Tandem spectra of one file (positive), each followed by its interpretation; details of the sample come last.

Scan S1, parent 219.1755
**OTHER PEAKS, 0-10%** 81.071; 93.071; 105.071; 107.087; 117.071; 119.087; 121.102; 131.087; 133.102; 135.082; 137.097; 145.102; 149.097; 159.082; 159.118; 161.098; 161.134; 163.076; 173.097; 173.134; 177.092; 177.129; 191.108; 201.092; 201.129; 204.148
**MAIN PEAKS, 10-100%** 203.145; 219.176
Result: The ion is C15H23O+. (p = 1.00). RT = 9.3 min.
Peak formulas, by exact mass: 81.071 = C6H9+ | 93.071 = C7H9+ | 105.071 = C8H9+ | 107.087 = C8H11+ | 117.071 = C9H9+ | 119.087 = C9H11+ | 131.087 = C10H11+ | 137.097 = C9H13O+ | 149.097 = C10H13O+ | 159.118 = C12H15+ | 161.098 = C11H13O+ | 161.134 = C12H17+ | 173.134 = C13H17+ | 177.129 = C12H17O+ | 203.145 = C14H19O+ | 219.176 = C15H23O+ precursor

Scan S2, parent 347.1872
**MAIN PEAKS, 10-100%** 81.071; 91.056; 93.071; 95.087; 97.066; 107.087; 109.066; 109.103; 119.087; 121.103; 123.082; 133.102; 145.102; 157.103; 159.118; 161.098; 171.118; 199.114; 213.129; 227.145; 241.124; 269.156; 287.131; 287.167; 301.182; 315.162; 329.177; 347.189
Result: The ion is C20H27O5+. (p = 1.00). RT = 9.3 min.
Peak formulas, by exact mass: 81.071 = C6H9+ | 91.056 = C7H7+ | 93.071 = C7H9+ | 95.087 = C7H11+ | 97.066 = C6H9O+ | 107.087 = C8H11+ | 109.066 = C7H9O+ | 109.103 = C8H13+ | 119.087 = C9H11+ | 157.103 = C12H13+ | 159.118 = C12H15+ | 161.098 = C11H13O+ | 171.118 = C13H15+ | 199.114 = C14H15O+ | 213.129 = C15H17O+ | 227.145 = C16H19O+ | 241.124 = C16H17O2+ | 269.156 = C18H21O2+ | 287.131 = C17H19O4+ | 287.167 = C18H23O3+ | 301.182 = C19H25O3+ | 315.162 = C19H23O4+ | 329.177 = C20H25O4+ | 347.189 = C20H27O5+ precursor

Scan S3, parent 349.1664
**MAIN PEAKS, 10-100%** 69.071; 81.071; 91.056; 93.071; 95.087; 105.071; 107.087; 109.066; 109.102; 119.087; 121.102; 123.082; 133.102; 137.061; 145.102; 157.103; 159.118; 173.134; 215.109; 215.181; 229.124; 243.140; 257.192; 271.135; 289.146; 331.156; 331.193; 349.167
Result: The ion is C19H25O6+. (p = 0.99). RT = 9.2 min.
Peak formulas, by exact mass: 69.071 = C5H9+ | 81.071 = C6H9+ | 91.056 = C7H7+ | 93.071 = C7H9+ | 95.087 = C7H11+ | 105.071 = C8H9+ | 107.087 = C8H11+ | 109.066 = C7H9O+ | 109.102 = C8H13+ | 119.087 = C9H11+ | 137.061 = C8H9O2+ | 157.103 = C12H13+ | 159.118 = C12H15+ | 173.134 = C13H17+ | 215.109 = C14H15O2+ | 215.181 = C16H23+ | 229.124 = C15H17O2+ | 243.140 = C16H19O2+ | 271.135 = C17H19O3+ | 289.146 = C17H21O4+ | 331.156 = C19H23O5+ | 349.167 = C19H25O6+ precursor

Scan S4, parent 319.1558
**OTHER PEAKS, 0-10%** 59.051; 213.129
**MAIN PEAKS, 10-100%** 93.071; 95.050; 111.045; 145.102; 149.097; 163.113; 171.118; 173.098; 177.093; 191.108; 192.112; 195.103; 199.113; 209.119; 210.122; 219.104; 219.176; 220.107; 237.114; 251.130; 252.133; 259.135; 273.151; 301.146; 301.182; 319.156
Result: The ion is C18H23O5+. (p = 0.99). RT = 9.0 min.
Peak formulas, by exact mass: 59.051 = C3H7O+ | 93.071 = C7H9+ | 95.050 = C6H7O+ | 111.045 = C6H7O2+ | 149.097 = C10H13O+ | 163.113 = C11H15O+ | 171.118 = C13H15+ | 173.098 = C12H13O+ | 177.093 = C11H13O2+ | 191.108 = C12H15O2+ | 195.103 = C11H15O3+ | 199.113 = C14H15O+ | 209.119 = C12H17O3+ | 213.129 = C15H17O+ | 219.104 = C13H15O3+ | 219.176 = C15H23O+ | 237.114 = C13H17O4+ | 251.130 = C14H19O4+ | 259.135 = C16H19O3+ | 273.151 = C17H21O3+ | 301.146 = C18H21O4+ | 319.156 = C18H23O5+ precursor

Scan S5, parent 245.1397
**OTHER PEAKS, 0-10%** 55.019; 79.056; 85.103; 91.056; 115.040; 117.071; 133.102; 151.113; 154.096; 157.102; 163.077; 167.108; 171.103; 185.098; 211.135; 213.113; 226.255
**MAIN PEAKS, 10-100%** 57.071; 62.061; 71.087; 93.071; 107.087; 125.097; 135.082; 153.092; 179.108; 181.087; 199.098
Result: C12H21O5+; most likely C12H20O5 as [M+H]+. No structure assigned. (p = 0.90). RT = 9.0 min.
Peak formulas, by exact mass: 55.019 = C3H3O+ | 57.071 = C4H9+ | 71.087 = C5H11+ | 85.103 = C6H13+ | 91.056 = C7H7+ | 93.071 = C7H9+ | 107.087 = C8H11+ | 117.071 = C9H9+ | 125.097 = C8H13O+ | 151.113 = C10H15O+ | 153.092 = C9H13O2+ | 163.077 = C10H11O2+ | 167.108 = C10H15O2+ | 171.103 = C9H15O3+ | 179.108 = C11H15O2+ | 181.087 = C10H13O3+ | 199.098 = C10H15O4+ | 213.113 = C11H17O4+

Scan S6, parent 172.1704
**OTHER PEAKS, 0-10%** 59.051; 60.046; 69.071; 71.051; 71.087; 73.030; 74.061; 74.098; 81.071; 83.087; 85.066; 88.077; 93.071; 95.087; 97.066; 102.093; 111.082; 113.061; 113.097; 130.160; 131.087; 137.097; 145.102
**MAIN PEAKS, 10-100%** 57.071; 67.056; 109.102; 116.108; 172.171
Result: C10H22NO+; most likely C10H21NO as [M+H]+. No structure assigned. (p = 0.99). RT = 9.2 min.
Peak formulas, by exact mass: 57.071 = C4H9+ | 59.051 = C3H7O+ | 60.046 = C2H6NO+ | 67.056 = C5H7+ | 69.071 = C5H9+ | 71.051 = C4H7O+ | 71.087 = C5H11+ | 74.061 = C3H8NO+ | 74.098 = C4H12N+ | 81.071 = C6H9+ | 83.087 = C6H11+ | 85.066 = C5H9O+ | 88.077 = C4H10NO+ | 93.071 = C7H9+ | 95.087 = C7H11+ | 102.093 = C5H12NO+ | 109.102 = C8H13+ | 113.097 = C7H13O+ | 116.108 = C6H14NO+ | 130.160 = C8H20N+ | 172.171 = C10H22NO+ precursor
Ranked candidates for C10H21NO [M+H]+: 10% N,N-Dibutylacetamide, CCCCN(CCCC)C(C)=O | 90% none of these

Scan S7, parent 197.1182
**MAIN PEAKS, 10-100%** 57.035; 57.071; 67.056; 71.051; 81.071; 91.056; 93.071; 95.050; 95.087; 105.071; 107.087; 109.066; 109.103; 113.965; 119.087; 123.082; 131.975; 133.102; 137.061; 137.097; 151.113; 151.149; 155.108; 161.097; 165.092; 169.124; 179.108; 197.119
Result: The ion is C11H17O3+. (p = 1.00). RT = 9.1 min.
Peak formulas, by exact mass: 57.035 = C3H5O+ | 57.071 = C4H9+ | 67.056 = C5H7+ | 71.051 = C4H7O+ | 81.071 = C6H9+ | 91.056 = C7H7+ | 93.071 = C7H9+ | 95.050 = C6H7O+ | 95.087 = C7H11+ | 105.071 = C8H9+ | 107.087 = C8H11+ | 109.066 = C7H9O+ | 109.103 = C8H13+ | 119.087 = C9H11+ | 137.061 = C8H9O2+ | 137.097 = C9H13O+ | 151.113 = C10H15O+ | 155.108 = C9H15O2+ | 161.097 = C11H13O+ | 165.092 = C10H13O2+ | 169.124 = C10H17O2+ | 179.108 = C11H15O2+ | 197.119 = C11H17O3+ precursor

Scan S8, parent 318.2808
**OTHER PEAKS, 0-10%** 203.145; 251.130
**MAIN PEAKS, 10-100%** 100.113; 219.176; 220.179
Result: The ion is C21H36NO+. (p = 1.00). RT = 9.2 min.
Peak formulas, by exact mass: 100.113 = C6H14N+ | 219.176 = C15H23O+

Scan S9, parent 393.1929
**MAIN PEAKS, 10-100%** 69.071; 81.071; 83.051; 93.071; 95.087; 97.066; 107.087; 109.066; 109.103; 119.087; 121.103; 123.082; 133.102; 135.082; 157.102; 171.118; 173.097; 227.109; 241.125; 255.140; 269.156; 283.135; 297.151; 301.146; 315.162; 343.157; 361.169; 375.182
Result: C21H29O7+; most likely C21H28O7 as [M+H]+. No structure assigned. (p = 0.86). RT = 9.2 min.
Peak formulas, by exact mass: 69.071 = C5H9+ | 81.071 = C6H9+ | 83.051 = C5H7O+ | 93.071 = C7H9+ | 95.087 = C7H11+ | 97.066 = C6H9O+ | 107.087 = C8H11+ | 109.066 = C7H9O+ | 109.103 = C8H13+ | 119.087 = C9H11+ | 157.102 = C12H13+ | 171.118 = C13H15+ | 173.097 = C12H13O+ | 227.109 = C15H15O2+ | 241.125 = C16H17O2+ | 255.140 = C17H19O2+ | 269.156 = C18H21O2+ | 283.135 = C18H19O3+ | 297.151 = C19H21O3+ | 301.146 = C18H21O4+ | 315.162 = C19H23O4+ | 343.157 = C20H23O5+ | 361.169 = C20H25O6+ | 375.182 = C21H27O6+

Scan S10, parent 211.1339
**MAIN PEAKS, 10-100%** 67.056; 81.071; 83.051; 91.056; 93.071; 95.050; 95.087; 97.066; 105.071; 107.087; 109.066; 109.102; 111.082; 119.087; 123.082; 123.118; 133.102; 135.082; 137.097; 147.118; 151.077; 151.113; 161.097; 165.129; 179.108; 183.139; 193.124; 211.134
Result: The ion is C12H19O3+. (p = 1.00). RT = 9.2 min.
Peak formulas, by exact mass: 67.056 = C5H7+ | 81.071 = C6H9+ | 83.051 = C5H7O+ | 91.056 = C7H7+ | 93.071 = C7H9+ | 95.050 = C6H7O+ | 95.087 = C7H11+ | 97.066 = C6H9O+ | 105.071 = C8H9+ | 107.087 = C8H11+ | 109.066 = C7H9O+ | 109.102 = C8H13+ | 111.082 = C7H11O+ | 119.087 = C9H11+ | 123.118 = C9H15+ | 137.097 = C9H13O+ | 147.118 = C11H15+ | 151.077 = C9H11O2+ | 151.113 = C10H15O+ | 161.097 = C11H13O+ | 165.129 = C11H17O+ | 179.108 = C11H15O2+ | 183.139 = C11H19O2+ | 193.124 = C12H17O2+ | 211.134 = C12H19O3+ precursor

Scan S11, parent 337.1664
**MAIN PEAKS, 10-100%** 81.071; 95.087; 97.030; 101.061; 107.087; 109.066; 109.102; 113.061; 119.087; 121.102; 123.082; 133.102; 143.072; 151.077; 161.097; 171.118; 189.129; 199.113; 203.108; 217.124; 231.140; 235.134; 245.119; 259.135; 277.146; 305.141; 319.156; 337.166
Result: The ion is C18H25O6+. (p = 1.00). RT = 9.2 min.
Peak formulas, by exact mass: 81.071 = C6H9+ | 95.087 = C7H11+ | 97.030 = C5H5O2+ | 101.061 = C5H9O2+ | 107.087 = C8H11+ | 109.066 = C7H9O+ | 109.102 = C8H13+ | 113.061 = C6H9O2+ | 119.087 = C9H11+ | 143.072 = C7H11O3+ | 151.077 = C9H11O2+ | 161.097 = C11H13O+ | 171.118 = C13H15+ | 189.129 = C13H17O+ | 199.113 = C14H15O+ | 203.108 = C13H15O2+ | 217.124 = C14H17O2+ | 231.140 = C15H19O2+ | 235.134 = C14H19O3+ | 245.119 = C15H17O3+ | 259.135 = C16H19O3+ | 277.146 = C16H21O4+ | 305.141 = C17H21O5+ | 319.156 = C18H23O5+ | 337.166 = C18H25O6+ precursor

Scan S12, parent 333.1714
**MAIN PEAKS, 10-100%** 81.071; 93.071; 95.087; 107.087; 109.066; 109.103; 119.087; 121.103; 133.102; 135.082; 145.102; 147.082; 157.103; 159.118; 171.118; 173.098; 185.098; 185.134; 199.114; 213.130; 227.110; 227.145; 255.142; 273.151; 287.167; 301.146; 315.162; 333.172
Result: The ion is C19H25O5+. (p = 1.00). RT = 9.1 min.
Peak formulas, by exact mass: 81.071 = C6H9+ | 93.071 = C7H9+ | 95.087 = C7H11+ | 107.087 = C8H11+ | 109.066 = C7H9O+ | 109.103 = C8H13+ | 119.087 = C9H11+ | 147.082 = C10H11O+ | 157.103 = C12H13+ | 159.118 = C12H15+ | 171.118 = C13H15+ | 173.098 = C12H13O+ | 185.098 = C13H13O+ | 185.134 = C14H17+ | 199.114 = C14H15O+ | 213.130 = C15H17O+ | 227.110 = C15H15O2+ | 227.145 = C16H19O+ | 273.151 = C17H21O3+ | 287.167 = C18H23O3+ | 301.146 = C18H21O4+ | 315.162 = C19H23O4+ | 333.172 = C19H25O5+ precursor

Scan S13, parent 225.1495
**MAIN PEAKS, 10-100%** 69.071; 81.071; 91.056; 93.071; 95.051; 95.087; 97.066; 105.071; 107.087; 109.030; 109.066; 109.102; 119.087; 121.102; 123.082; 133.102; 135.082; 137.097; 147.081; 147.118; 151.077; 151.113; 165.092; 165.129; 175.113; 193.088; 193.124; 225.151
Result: C13H21O3+; most likely C13H20O3 as [M+H]+. No structure assigned. (p = 0.79). RT = 9.2 min.
Peak formulas, by exact mass: 69.071 = C5H9+ | 81.071 = C6H9+ | 91.056 = C7H7+ | 93.071 = C7H9+ | 95.051 = C6H7O+ | 95.087 = C7H11+ | 97.066 = C6H9O+ | 105.071 = C8H9+ | 107.087 = C8H11+ | 109.030 = C6H5O2+ | 109.066 = C7H9O+ | 109.102 = C8H13+ | 119.087 = C9H11+ | 137.097 = C9H13O+ | 147.081 = C10H11O+ | 147.118 = C11H15+ | 151.077 = C9H11O2+ | 151.113 = C10H15O+ | 165.092 = C10H13O2+ | 165.129 = C11H17O+ | 175.113 = C12H15O+ | 193.124 = C12H17O2+ | 225.151 = C13H21O3+ precursor

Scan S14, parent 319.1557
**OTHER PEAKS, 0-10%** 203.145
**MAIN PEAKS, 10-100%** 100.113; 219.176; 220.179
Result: The ion is C18H23O5+. (p = 0.98). RT = 9.2 min.
Peak formulas, by exact mass: 219.176 = C15H23O+

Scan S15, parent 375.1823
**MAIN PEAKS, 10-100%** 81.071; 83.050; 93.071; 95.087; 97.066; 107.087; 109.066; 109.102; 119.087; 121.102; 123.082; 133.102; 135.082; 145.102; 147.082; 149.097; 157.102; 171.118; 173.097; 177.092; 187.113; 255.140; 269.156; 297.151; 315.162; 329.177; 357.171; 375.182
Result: The ion is C21H27O6+. (p = 1.00). RT = 9.2 min.
Peak formulas, by exact mass: 81.071 = C6H9+ | 83.050 = C5H7O+ | 93.071 = C7H9+ | 95.087 = C7H11+ | 97.066 = C6H9O+ | 107.087 = C8H11+ | 109.066 = C7H9O+ | 109.102 = C8H13+ | 119.087 = C9H11+ | 147.082 = C10H11O+ | 149.097 = C10H13O+ | 157.102 = C12H13+ | 171.118 = C13H15+ | 173.097 = C12H13O+ | 177.092 = C11H13O2+ | 187.113 = C13H15O+ | 255.140 = C17H19O2+ | 269.156 = C18H21O2+ | 297.151 = C19H21O3+ | 315.162 = C19H23O4+ | 329.177 = C20H25O4+ | 375.182 = C21H27O6+ precursor

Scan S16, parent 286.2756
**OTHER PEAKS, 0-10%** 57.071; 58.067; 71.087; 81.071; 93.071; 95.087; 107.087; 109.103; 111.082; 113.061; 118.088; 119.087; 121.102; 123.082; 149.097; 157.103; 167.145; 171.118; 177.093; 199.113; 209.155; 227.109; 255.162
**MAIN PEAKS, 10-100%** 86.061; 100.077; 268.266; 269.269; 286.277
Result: The ion is C17H36NO2+. (p = 1.00). RT = 9.1 min.
Peak formulas, by exact mass: 57.071 = C4H9+ | 71.087 = C5H11+ | 81.071 = C6H9+ | 93.071 = C7H9+ | 95.087 = C7H11+ | 107.087 = C8H11+ | 109.103 = C8H13+ | 119.087 = C9H11+ | 268.266 = C17H34NO+ | 286.277 = C17H36NO2+ precursor

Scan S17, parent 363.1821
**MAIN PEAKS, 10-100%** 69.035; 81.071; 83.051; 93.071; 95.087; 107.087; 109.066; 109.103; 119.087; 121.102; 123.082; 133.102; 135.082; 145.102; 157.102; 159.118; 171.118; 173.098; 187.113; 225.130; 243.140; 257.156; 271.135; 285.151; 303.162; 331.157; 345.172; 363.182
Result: The ion is C20H27O6+. (p = 1.00). RT = 9.2 min.
Peak formulas, by exact mass: 69.035 = C4H5O+ | 81.071 = C6H9+ | 83.051 = C5H7O+ | 93.071 = C7H9+ | 95.087 = C7H11+ | 107.087 = C8H11+ | 109.066 = C7H9O+ | 109.103 = C8H13+ | 119.087 = C9H11+ | 157.102 = C12H13+ | 159.118 = C12H15+ | 171.118 = C13H15+ | 173.098 = C12H13O+ | 187.113 = C13H15O+ | 225.130 = C16H17O+ | 243.140 = C16H19O2+ | 257.156 = C17H21O2+ | 271.135 = C17H19O3+ | 285.151 = C18H21O3+ | 303.162 = C18H23O4+ | 331.157 = C19H23O5+ | 345.172 = C20H25O5+ | 363.182 = C20H27O6+ precursor

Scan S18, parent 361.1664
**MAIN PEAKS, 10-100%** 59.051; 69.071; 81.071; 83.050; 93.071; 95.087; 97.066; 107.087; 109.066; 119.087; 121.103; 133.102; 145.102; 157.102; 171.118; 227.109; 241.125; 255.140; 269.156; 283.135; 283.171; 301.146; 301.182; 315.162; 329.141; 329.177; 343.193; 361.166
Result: The ion is C20H25O6+. (p = 1.00). RT = 9.1 min.
Peak formulas, by exact mass: 59.051 = C3H7O+ | 69.071 = C5H9+ | 81.071 = C6H9+ | 83.050 = C5H7O+ | 93.071 = C7H9+ | 95.087 = C7H11+ | 97.066 = C6H9O+ | 107.087 = C8H11+ | 109.066 = C7H9O+ | 119.087 = C9H11+ | 157.102 = C12H13+ | 171.118 = C13H15+ | 227.109 = C15H15O2+ | 241.125 = C16H17O2+ | 255.140 = C17H19O2+ | 269.156 = C18H21O2+ | 283.135 = C18H19O3+ | 283.171 = C19H23O2+ | 301.146 = C18H21O4+ | 315.162 = C19H23O4+ | 329.141 = C19H21O5+ | 361.166 = C20H25O6+ precursor

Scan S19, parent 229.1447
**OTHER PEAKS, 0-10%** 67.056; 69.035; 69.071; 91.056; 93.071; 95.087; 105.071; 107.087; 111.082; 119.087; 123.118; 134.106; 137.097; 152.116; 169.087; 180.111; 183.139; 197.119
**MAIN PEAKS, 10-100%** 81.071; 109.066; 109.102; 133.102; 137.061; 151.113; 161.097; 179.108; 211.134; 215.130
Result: C12H21O4+; most likely C12H20O4 as [M+H]+. No structure assigned. (p = 0.96). RT = 9.2 min.
Peak formulas, by exact mass: 67.056 = C5H7+ | 69.035 = C4H5O+ | 69.071 = C5H9+ | 81.071 = C6H9+ | 91.056 = C7H7+ | 93.071 = C7H9+ | 95.087 = C7H11+ | 105.071 = C8H9+ | 107.087 = C8H11+ | 109.066 = C7H9O+ | 109.102 = C8H13+ | 111.082 = C7H11O+ | 119.087 = C9H11+ | 123.118 = C9H15+ | 137.097 = C9H13O+ | 151.113 = C10H15O+ | 161.097 = C11H13O+ | 169.087 = C9H13O3+ | 179.108 = C11H15O2+ | 183.139 = C11H19O2+ | 197.119 = C11H17O3+ | 211.134 = C12H19O3+ | 215.130 = C11H19O4+

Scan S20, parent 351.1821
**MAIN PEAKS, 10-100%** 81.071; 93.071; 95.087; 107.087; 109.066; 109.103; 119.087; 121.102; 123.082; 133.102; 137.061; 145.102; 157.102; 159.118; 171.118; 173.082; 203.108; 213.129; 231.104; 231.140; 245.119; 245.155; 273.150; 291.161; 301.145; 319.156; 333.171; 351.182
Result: C19H27O6+; most likely C19H26O6 as [M+H]+. No structure assigned. (p = 0.84). RT = 9.2 min.
Peak formulas, by exact mass: 81.071 = C6H9+ | 93.071 = C7H9+ | 95.087 = C7H11+ | 107.087 = C8H11+ | 109.066 = C7H9O+ | 109.103 = C8H13+ | 119.087 = C9H11+ | 137.061 = C8H9O2+ | 157.102 = C12H13+ | 159.118 = C12H15+ | 171.118 = C13H15+ | 173.082 = C8H13O4+ | 203.108 = C13H15O2+ | 213.129 = C15H17O+ | 231.104 = C14H15O3+ | 231.140 = C15H19O2+ | 245.119 = C15H17O3+ | 245.155 = C16H21O2+ | 273.150 = C17H21O3+ | 291.161 = C17H23O4+ | 319.156 = C18H23O5+ | 351.182 = C19H27O6+ precursor

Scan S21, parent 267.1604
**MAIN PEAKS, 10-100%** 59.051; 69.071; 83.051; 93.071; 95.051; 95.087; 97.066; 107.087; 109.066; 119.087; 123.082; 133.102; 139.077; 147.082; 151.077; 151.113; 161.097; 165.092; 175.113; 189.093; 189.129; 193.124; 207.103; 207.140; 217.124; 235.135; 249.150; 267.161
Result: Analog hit: Methyl jasmonate | CCC=CCC1C(=O)CCC1CC(=O)OC | [M+H]+ | delta +42.0106 | +C2H2O. (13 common, 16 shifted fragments) Formula C15H22O4, [M+H]+. The formula is firmer than the structure. RT = 9.1 min.
Peak formulas, by exact mass: 69.071 = C5H9+ | 83.051 = C5H7O+ | 93.071 = C7H9+ | 95.051 = C6H7O+ | 95.087 = C7H11+ | 97.066 = C6H9O+ | 107.087 = C8H11+ | 109.066 = C7H9O+ | 119.087 = C9H11+ | 139.077 = C8H11O2+ | 147.082 = C10H11O+ | 151.077 = C9H11O2+ | 151.113 = C10H15O+ | 161.097 = C11H13O+ | 165.092 = C10H13O2+ | 175.113 = C12H15O+ | 189.129 = C13H17O+ | 193.124 = C12H17O2+ | 207.103 = C12H15O3+ | 207.140 = C13H19O2+ | 217.124 = C14H17O2+ | 235.135 = C14H19O3+ | 249.150 = C15H21O3+ | 267.161 = C15H23O4+ precursor

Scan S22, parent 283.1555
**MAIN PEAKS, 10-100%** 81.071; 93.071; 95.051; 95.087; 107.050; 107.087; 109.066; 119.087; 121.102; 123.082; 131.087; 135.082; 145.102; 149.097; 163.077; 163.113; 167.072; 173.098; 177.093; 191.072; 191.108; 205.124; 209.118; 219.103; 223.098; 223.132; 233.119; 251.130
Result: C15H23O5+; most likely C15H22O5 as [M+H]+. No structure assigned. (p = 0.91). RT = 9.1 min.
Peak formulas, by exact mass: 81.071 = C6H9+ | 93.071 = C7H9+ | 95.051 = C6H7O+ | 95.087 = C7H11+ | 107.050 = C7H7O+ | 107.087 = C8H11+ | 109.066 = C7H9O+ | 119.087 = C9H11+ | 131.087 = C10H11+ | 149.097 = C10H13O+ | 163.077 = C10H11O2+ | 163.113 = C11H15O+ | 167.072 = C9H11O3+ | 173.098 = C12H13O+ | 177.093 = C11H13O2+ | 191.108 = C12H15O2+ | 205.124 = C13H17O2+ | 209.118 = C12H17O3+ | 219.103 = C13H15O3+ | 223.098 = C12H15O4+ | 233.119 = C14H17O3+ | 251.130 = C14H19O4+

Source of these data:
Listed for the study as a whole: Synechococcus, environmental samples
MS platform: Q Exactive
Method: Pos mode, MS2
Title: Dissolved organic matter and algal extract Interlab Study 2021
Tags: Marine water, Phytoplankton
